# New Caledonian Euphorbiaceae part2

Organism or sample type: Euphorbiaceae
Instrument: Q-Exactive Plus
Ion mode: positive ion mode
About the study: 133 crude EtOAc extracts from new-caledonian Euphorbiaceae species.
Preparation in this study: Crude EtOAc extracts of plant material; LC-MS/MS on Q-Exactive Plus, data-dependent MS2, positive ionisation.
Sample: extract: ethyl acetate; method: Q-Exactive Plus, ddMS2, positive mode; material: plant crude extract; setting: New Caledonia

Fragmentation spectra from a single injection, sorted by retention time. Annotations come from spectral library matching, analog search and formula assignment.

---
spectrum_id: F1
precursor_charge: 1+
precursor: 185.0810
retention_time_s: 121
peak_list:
  153.0546: 100  # C8H9O3+ loss of CH4O
  125.0599: 48  # C7H9O2+ loss of C2H4O2
  154.0625: 35  # C8H10O3+•
  185.0808: 18  # C9H13O4+ precursor
  169.0495: 12
  170.0570: 6
  110.0366: 5
Assignment: Neutral formula C9H12O4 ([M+H]+); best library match 3,4,5-Trimethoxyphenol, SMILES COc1cc(O)cc(OC)c1OC. (Benzenoids > Phenols)

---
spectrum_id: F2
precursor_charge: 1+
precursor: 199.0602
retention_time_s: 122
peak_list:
  140.0469: 100  # C7H8O3+•
  95.0496: 25  # C6H7O+
  123.0442: 13  # C7H7O2+ loss of C2H4O3
  155.0703: 11  # C8H11O3+ loss of CO2
  181.0498: 6  # C9H9O4+ loss of H2O
  74.0970: 5
  128.9510: 4
Assignment: [M+H]+, C9H10O5, COc1cc(C(=O)O)cc(OC)c1O, Syringic acid [level 2]. (Benzene and substituted derivatives)

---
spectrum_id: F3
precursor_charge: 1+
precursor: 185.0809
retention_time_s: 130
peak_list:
  153.0546: 100  # C8H9O3+ loss of CH4O
  125.0599: 47  # C7H9O2+ loss of C2H4O2
  154.0625: 35  # C8H10O3+•
  185.0808: 21  # C9H13O4+ precursor
  169.0495: 13
  170.0570: 7
  110.0365: 6
Assignment: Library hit: 3,4,5-Trimethoxyphenol; C9H12O4; [M+H]+; COc1cc(O)cc(OC)c1OC. (Phenols)

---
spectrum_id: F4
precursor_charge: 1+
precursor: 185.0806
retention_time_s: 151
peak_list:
  153.0547: 100  # C8H9O3+ loss of CH4O
  125.0599: 50  # C7H9O2+ loss of C2H4O2
  154.0626: 36  # C8H10O3+•
  185.0809: 22  # C9H13O4+ precursor
  169.0495: 16
  170.0567: 6
  110.0365: 6
Assignment: Level 2: 3,4,5-Trimethoxyphenol | C9H12O4 | [M+H]+ | COc1cc(O)cc(OC)c1OC

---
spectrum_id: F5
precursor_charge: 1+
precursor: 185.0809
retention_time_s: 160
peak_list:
  153.0546: 100  # C8H9O3+ loss of CH4O
  125.0599: 46  # C7H9O2+ loss of C2H4O2
  154.0625: 35  # C8H10O3+•
  185.0809: 19  # C9H13O4+ precursor
  169.0494: 16
  170.0566: 8
  110.0366: 5
Assignment: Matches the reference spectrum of 3,4,5-Trimethoxyphenol. Formula C9H12O4, ion [M+H]+, structure COc1cc(O)cc(OC)c1OC. Belongs to Benzenoids > Phenols.

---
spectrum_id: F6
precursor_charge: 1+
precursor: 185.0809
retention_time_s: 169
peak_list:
  153.0544: 100  # C8H9O3+ loss of CH4O
  125.0597: 47  # C7H9O2+ loss of C2H4O2
  154.0623: 34  # C8H10O3+•
  185.0820: 18  # C9H13O4+ precursor
  169.0494: 17
  170.0560: 7
  110.0361: 6
  139.0391: 4  # C7H7O3+ loss of C2H6O
Assignment: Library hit: 3,4,5-Trimethoxyphenol; C9H12O4; [M+H]+; COc1cc(O)cc(OC)c1OC.

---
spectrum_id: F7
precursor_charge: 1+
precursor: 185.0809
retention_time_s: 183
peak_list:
  153.0545: 100  # C8H9O3+ loss of CH4O
  125.0598: 50  # C7H9O2+ loss of C2H4O2
  154.0624: 39  # C8H10O3+•
  169.0494: 23
  185.0808: 22  # C9H13O4+ precursor
  170.0565: 7
  110.0367: 7
  141.0547: 6
Assignment: [M+H]+ of 3,4,5-Trimethoxyphenol (C9H12O4); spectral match. COc1cc(O)cc(OC)c1OC

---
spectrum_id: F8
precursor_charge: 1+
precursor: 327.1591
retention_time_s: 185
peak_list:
  137.0596: 100  # C8H9O2+ (*Cc1ccc(O)c(OC)c1)
  163.0752: 66  # C10H11O2+
  133.0648: 47  # C9H9O+
  131.0490: 21  # C9H7O+
  151.0751: 18  # C9H11O2+
  135.0802: 12  # C9H11O+
  145.0648: 10  # C10H9O+
  103.0543: 9  # C8H7+
  95.0858: 7
  105.0702: 7  # C8H9+
Assignment: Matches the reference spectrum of Secoisolariciresinol. Formula C20H26O6, ion [M+H-2H2O]+, structure COc1cc(CC(CO)C(CO)Cc2ccc(O)c(OC)c2)ccc1O. (Dibenzylbutane lignans)

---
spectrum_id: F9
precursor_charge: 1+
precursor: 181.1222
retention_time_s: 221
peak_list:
  181.1221: 100  # C11H17O2+ precursor
  135.1168: 34
  163.1115: 26  # C11H15O+ loss of H2O
  107.0857: 15  # C8H11+ loss of C3H6O2
  121.1013: 10
  95.0858: 9  # C7H11+ loss of C4H6O2
  145.1010: 7
  139.0752: 6  # C8H11O2+ loss of C3H6
  93.0702: 5  # C7H9+ loss of C4H8O2
  81.0704: 4  # C6H9+
  125.0597: 3  # C7H9O2+ loss of C4H8
  123.0805: 3  # C8H11O+ loss of C3H6O
  153.1272: 2  # C10H17O+ loss of CO
  59.0498: 2  # C3H7O+
Assignment: C11H16O2, seen as [M+H]+. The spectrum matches Dihydroactinidiolide, CC1(C)CCCC2(C)OC(=O)C=C12 (MSI level 2). Class: Benzofurans.

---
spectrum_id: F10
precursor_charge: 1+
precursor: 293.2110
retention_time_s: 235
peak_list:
  81.0704: 100  # C6H9+
  95.0859: 85  # C7H11+
  107.0858: 80  # C8H11+
  67.0549: 64  # C5H7+
  121.1013: 59
  93.0703: 58  # C7H9+
  119.0857: 55  # C9H11+
  95.0496: 54  # C6H7O+
  69.0705: 53  # C5H9+
  275.1988: 52
  105.0699: 51  # C8H9+
  133.1010: 50
  293.2105: 49  # C18H29O3+ precursor
  135.0804: 46  # C9H11O+
Assignment: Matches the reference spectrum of FA 18:2;O3: C18H32O5, ion [M+H-2H2O]+. Only the carbons, unsaturation and extra oxygens of the chain are known. (fatty acid)

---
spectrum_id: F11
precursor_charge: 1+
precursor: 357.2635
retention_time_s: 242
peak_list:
  81.0704: 100  # C6H9+
  95.0860: 85  # C7H11+
  67.0549: 48  # C5H7+
  121.1010: 38
  109.1013: 36  # C8H13+
  93.0702: 27  # C7H9+
  79.0548: 22  # C6H7+
  107.0860: 21  # C8H11+
  69.0704: 21  # C5H9+
  133.1013: 20
  83.0860: 20  # C6H11+
  55.0549: 16  # C4H7+
  119.0857: 16  # C9H11+
  153.0183: 16
Assignment: Tentative: Lagochilin (C20H36O5, [M+H]+), CC1CCC2C(C)(CO)C(O)CCC2(C)C12CCC(CO)(CCO)O2, or a close isomer. (Prenol lipids)

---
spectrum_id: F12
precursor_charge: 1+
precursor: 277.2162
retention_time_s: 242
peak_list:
  95.0859: 100  # C7H11+
  81.0704: 96  # C6H9+
  231.2105: 93
  123.1168: 69
  135.1168: 69
  109.1012: 65  # C8H13+
  241.1952: 56  # C18H25+ loss of 2 H2O
  107.0858: 55  # C8H11+
  259.2055: 54  # C18H27O+ loss of H2O
  121.1012: 53
  149.1323: 41
  97.1015: 41  # C7H13+
  119.0857: 32  # C9H11+
  175.1482: 31  # C13H19+
Assignment: Tentative: FA 18:3;O (C18H30O3, [M+H-H2O]+). The places of the oxygens and of any double bond are not determined.

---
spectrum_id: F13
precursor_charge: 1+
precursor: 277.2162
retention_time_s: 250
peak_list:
  81.0704: 100  # C6H9+
  93.0703: 97  # C7H9+
  95.0859: 88  # C7H11+
  135.0805: 80
  107.0858: 78  # C8H11+
  135.1168: 73
  277.2161: 70  # C18H29O2+ precursor
  259.2054: 62  # C18H27O+ loss of H2O
  121.1013: 62
  119.0857: 55  # C9H11+
  241.1949: 55  # C18H25+ loss of 2 H2O
  109.1014: 53  # C8H13+
  79.0547: 47  # C6H7+
  67.0548: 46  # C5H7+
Assignment: C18H28O2, seen as [M+H]+: FA 18:4.

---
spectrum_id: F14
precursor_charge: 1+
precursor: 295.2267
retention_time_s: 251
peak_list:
  95.0859: 100  # C7H11+
  81.0704: 95  # C6H9+
  93.0703: 95  # C7H9+
  67.0548: 93  # C5H7+
  137.0962: 88  # C9H13O+
  71.0862: 76  # C5H11+
  109.1014: 72  # C8H13+
  69.0705: 71  # C5H9+
  121.1012: 68
  107.0858: 66  # C8H11+
  119.0857: 58  # C9H11+
  79.0547: 50  # C6H7+
  151.1117: 50  # C10H15O+
  135.1169: 43
Assignment: [M+H]+ of FA 18:3;O, C18H30O3; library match, given at the level the spectrum supports.

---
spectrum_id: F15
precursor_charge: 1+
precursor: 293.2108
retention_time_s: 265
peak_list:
  137.0960: 100  # C9H13O+
  149.0959: 82  # C10H13O+
  81.0703: 81  # C6H9+
  107.0857: 78  # C8H11+
  95.0857: 76  # C7H11+
  95.0494: 75  # C6H7O+
  79.0547: 68  # C6H7+
  67.0547: 67  # C5H7+
  93.0701: 66  # C7H9+
  121.1012: 62
  109.1013: 58  # C8H13+
  119.0856: 54  # C9H11+
  107.0493: 51  # C7H7O+
  55.0549: 50  # C4H7+
Assignment: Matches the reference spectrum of FA 18:3;O2: C18H30O4, ion [M+H-H2O]+.

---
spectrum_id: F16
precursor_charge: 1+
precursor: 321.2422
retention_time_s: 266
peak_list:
  81.0704: 100  # C6H9+
  95.0859: 92  # C7H11+
  107.0858: 69  # C8H11+
  121.1014: 69
  93.0702: 68  # C7H9+
  67.0548: 61  # C5H7+
  135.1168: 48
  145.1012: 48
  79.0547: 41  # C6H7+
  109.1015: 40  # C8H13+
  69.0705: 39  # C5H9+
  261.2212: 38
  83.0860: 37  # C6H11+
  159.1165: 35
Assignment: Level 2: 5-(1,2,4a,5-tetramethyl-7-oxo-3,4,8,8a-tetrahydro-2H-naphthalen-1-yl)-3-methylpentanoic acid | C20H32O3 | [M+H]+ | CC1=CC(=O)CC2C1(C)CCC(C)C2(C)CCC(C)CC(=O)O Ambiguous: Grindelic acid (CC1=CCC2C(C)(C)CCCC2(C)C12CCC(C)(CC(=O)O)O2) fits too. (Lipids and lipid-like molecules / Prenol lipids)

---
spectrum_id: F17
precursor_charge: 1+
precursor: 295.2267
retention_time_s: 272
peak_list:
  137.0960: 100  # C9H13O+
  95.0859: 96  # C7H11+
  81.0703: 80  # C6H9+
  93.0703: 71  # C7H9+
  109.1014: 61  # C8H13+
  67.0548: 60  # C5H7+
  121.1013: 51
  69.0705: 48  # C5H9+
  119.0856: 46  # C9H11+
  107.0858: 41  # C8H11+
  79.0547: 41  # C6H7+
  151.1115: 40  # C10H15O+
  55.0549: 35  # C4H7+
  277.2159: 33  # C18H29O2+ loss of H2O
Assignment: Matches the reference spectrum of FA 18:3;O: C18H30O3, ion [M+H]+. (fatty acid)

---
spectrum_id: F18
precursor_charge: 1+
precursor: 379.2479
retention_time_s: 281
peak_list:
  135.0804: 100  # C9H11O+
  147.1167: 62
  107.0858: 49  # C8H11+
  121.1013: 45
  119.0857: 37  # C9H11+
  95.0859: 35  # C7H11+
  133.1012: 34
  161.1324: 33
  135.1168: 30
  109.1013: 28  # C8H13+
  93.0703: 26  # C7H9+
  283.2053: 25
  149.0960: 24  # C10H13O+
  145.1011: 24
Assignment: Tentative: 5-[5-(acetyloxymethyl)-1,2,4a-trimethyl-7-oxo-3,4,8,8a-tetrahydro-2H-naphthalen-1-yl]-3-methylpentanoic acid (C22H34O5, [M+H]+), CC(=O)OCC1=CC(=O)CC2C1(C)CCC(C)C2(C)CCC(C)CC(=O)O, or a close isomer. Compound class: Lipids and lipid-like molecules / Prenol lipids.

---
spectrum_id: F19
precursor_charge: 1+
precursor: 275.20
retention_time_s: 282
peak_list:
  275.2001: 100  # C18H27O2+ precursor
  133.1011: 96
  147.1167: 86
  119.0857: 85  # C9H11+
  105.0701: 85  # C8H9+
  145.1010: 49
  91.0546: 48  # C7H7+
  93.0702: 42  # C7H9+
  81.0704: 42  # C6H9+
  107.0858: 40  # C8H11+
  95.0858: 38  # C7H11+
  159.1168: 31
  69.0705: 31  # C5H9+
  131.0856: 29  # C10H11+
Assignment: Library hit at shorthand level: FA 18:4;O | C18H28O3 | [M+H-H2O]+. Class: fatty acid.

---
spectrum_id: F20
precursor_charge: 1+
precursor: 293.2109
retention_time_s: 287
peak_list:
  81.0704: 100  # C6H9+
  109.1014: 77  # C8H13+
  95.0859: 70  # C7H11+
  93.0703: 52  # C7H9+
  67.0548: 50  # C5H7+
  107.0857: 47  # C8H11+
  105.0702: 46  # C8H9+
  121.1013: 45
  119.0857: 43  # C9H11+
  133.1013: 41
  79.0548: 41  # C6H7+
  69.0704: 40  # C5H9+
  95.0495: 40  # C6H7O+
  275.2007: 38  # C18H27O2+ loss of H2O
Assignment: FA 18:3;O2, C18H30O4, [M+H-H2O]+ (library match).

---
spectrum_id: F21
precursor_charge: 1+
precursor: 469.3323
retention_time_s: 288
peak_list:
  95.0858: 100  # C7H11+
  133.1010: 71
  121.1013: 69
  109.1013: 67  # C8H13+
  119.0856: 56  # C9H11+
  135.1167: 54
  123.1167: 53
  107.0856: 53  # C8H11+
  173.1327: 53  # C13H17+
  147.1169: 53
  81.0704: 52  # C6H9+
  187.1481: 48  # C14H19+
  451.3249: 43
  161.1324: 43
Assignment: C30H44O4, [M+H]+: CC1(C(=O)O)CCC2(C)CCC3(C)C(=C2C1)CC(=O)C1C2(C)CCC(=O)C(C)(C)C2CCC13C or an isomer (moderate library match).

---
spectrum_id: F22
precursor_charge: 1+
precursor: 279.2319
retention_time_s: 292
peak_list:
  81.0704: 100  # C6H9+
  95.0860: 81  # C7H11+
  67.0549: 69  # C5H7+
  109.1015: 38  # C8H13+
  85.1017: 38  # C6H13+
  71.0862: 31  # C5H11+
  113.0964: 26  # C7H13O+
  99.0809: 25  # C6H11O+
  149.0235: 22
  93.0703: 19  # C7H9+
  107.0858: 19  # C8H11+
  133.1013: 19
  147.1168: 18
  121.1015: 18
Assignment: FA 18:2;O, C18H32O3, [M+H-H2O]+ (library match). Class: fatty acid.

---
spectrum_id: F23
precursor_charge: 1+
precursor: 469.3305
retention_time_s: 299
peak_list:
  95.0859: 100  # C7H11+
  133.1012: 74
  109.1015: 71  # C8H13+
  107.0859: 66  # C8H11+
  121.1015: 66
  187.1487: 60  # C14H19+
  119.0857: 55  # C9H11+
  123.1170: 47
  135.1169: 45
  451.3219: 42  # C30H43O3+ loss of H2O
  175.1474: 39
  147.1169: 38
  81.0704: 37  # C6H9+
  161.1324: 37
Assignment: C30H44O4, [M+H]+: C1(C)(C(=O)O)CCC2(C)CCC3(C)C(=C2C1)CC(=O)C1C2(C)CCC(=O)C(C)(C)C2CCC13C or an isomer (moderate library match).

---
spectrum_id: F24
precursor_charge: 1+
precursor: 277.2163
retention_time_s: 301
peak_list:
  277.2165: 100  # C18H29O2+ precursor
  93.0703: 69  # C7H9+
  81.0704: 49  # C6H9+
  107.0858: 47  # C8H11+
  95.0859: 47  # C7H11+
  67.0548: 37  # C5H7+
  135.1168: 36
  121.1013: 36
  79.0547: 32  # C6H7+
  133.1012: 28
  69.0705: 27  # C5H9+
  151.1117: 26  # C10H15O+
  105.0701: 26  # C8H9+
  109.1014: 24  # C8H13+
Assignment: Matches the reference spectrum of FA 18:4: C18H28O2, ion [M+H]+.

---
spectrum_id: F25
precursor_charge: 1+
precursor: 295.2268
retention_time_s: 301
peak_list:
  111.0807: 100  # C7H11O+
  165.1273: 92  # C11H17O+
  81.0704: 89  # C6H9+
  67.0548: 76  # C5H7+
  95.0859: 75  # C7H11+
  85.1016: 65  # C6H13+
  93.0703: 65  # C7H9+
  83.0859: 62  # C6H11+
  133.1012: 51
  107.0858: 48  # C8H11+
  55.0550: 46  # C4H7+
  55.0186: 46  # C3H3O+
  109.1013: 46  # C8H13+
  69.0704: 43  # C5H9+
Assignment: C18H31O3+ fits the precursor and fragments; [M+H]+ of C18H30O3. Structure not assigned.

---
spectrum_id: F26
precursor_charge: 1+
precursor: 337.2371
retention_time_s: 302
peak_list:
  111.0807: 100  # C7H11O+
  277.2160: 98
  165.1273: 90
  81.0703: 85  # C6H9+
  147.1168: 79
  95.0859: 67  # C7H11+
  93.0703: 67  # C7H9+
  83.0860: 63  # C6H11+
  121.1015: 60
  133.1012: 57
  107.0859: 56  # C8H11+
  67.0548: 53  # C5H7+
  119.0857: 45  # C9H11+
  149.1323: 43
Assignment: Formula C20H32O4, ion [M+H]+. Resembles 14-hydroxy-14-(hydroxymethyl)-5,9-dimethyltetracyclo[11.2.1.0,.0,]hexadecane-5-carboxylic acid (C1C(O)(CO)C2CCC3C1(CCC1C(C)(C(=O)O)CCCC31C)C2) but not peak for peak; possibly an isomer. (Lipids and lipid-like molecules / Prenol lipids)

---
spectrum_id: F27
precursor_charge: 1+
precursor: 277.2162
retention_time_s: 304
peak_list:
  93.0702: 100  # C7H9+
  121.1013: 69
  107.0858: 62  # C8H11+
  81.0703: 60  # C6H9+
  135.1168: 53
  95.0858: 52  # C7H11+
  79.0547: 50  # C6H7+
  67.0548: 47  # C5H7+
  277.2159: 44  # C18H29O2+ precursor
  69.0704: 32  # C5H9+
  109.1013: 29  # C8H13+
  119.0856: 26  # C9H11+
  133.1012: 25
  55.0549: 24  # C4H7+
Assignment: C18H28O2, seen as [M+H]+: FA 18:4.

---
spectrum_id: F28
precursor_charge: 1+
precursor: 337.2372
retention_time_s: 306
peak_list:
  93.0703: 100  # C7H9+
  81.0704: 64  # C6H9+
  107.0858: 57  # C8H11+
  79.0547: 54  # C6H7+
  95.0859: 54  # C7H11+
  67.0548: 45  # C5H7+
  121.1013: 45
  69.0705: 34  # C5H9+
  135.1167: 33
  119.0857: 28  # C9H11+
  109.1014: 26  # C8H13+
  91.0545: 24  # C7H7+
  133.1011: 23
  55.0550: 22  # C4H7+
Assignment: Level 2: Prostaglandin H1 | C20H34O5 | [M+H-H2O]+ | CCCCCC(O)C=CC1C2CC(OO2)C1CCCCCCC(=O)O. Belongs to Lipids and lipid-like molecules > Fatty Acyls.

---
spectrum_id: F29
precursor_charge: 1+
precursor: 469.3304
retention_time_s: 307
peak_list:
  95.0859: 100  # C7H11+
  121.1013: 93
  107.0859: 82  # C8H11+
  133.1013: 78
  109.1015: 69  # C8H13+
  81.0704: 58  # C6H9+
  119.0858: 57  # C9H11+
  159.1170: 56
  451.3250: 53
  469.3274: 53  # C30H45O4+ precursor
  135.1171: 51
  173.1325: 47  # C13H17+
  289.2176: 46
  161.1327: 44
Assignment: C30H44O4, [M+H]+: CC1(C(=O)O)CCC2(C)CCC3(C)C(=C2C1)CC(=O)C1C2(C)CCC(=O)C(C)(C)C2CCC13C or an isomer (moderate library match).

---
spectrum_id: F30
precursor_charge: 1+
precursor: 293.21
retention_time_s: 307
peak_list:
  275.2003: 100  # C18H27O2+ loss of H2O
  133.1012: 59
  95.0859: 56  # C7H11+
  147.1168: 55
  105.0701: 54  # C8H9+
  69.0705: 54  # C5H9+
  151.1116: 52  # C10H15O+
  93.0702: 46  # C7H9+
  81.0703: 44  # C6H9+
  107.0858: 41  # C8H11+
  67.0548: 37  # C5H7+
  109.1015: 37  # C8H13+
  131.0855: 33  # C10H11+
  293.2096: 32  # C18H29O3+ precursor
Assignment: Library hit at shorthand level: FA 18:2;O3 | C18H32O5 | [M+H-2H2O]+. Belongs to fatty acid.
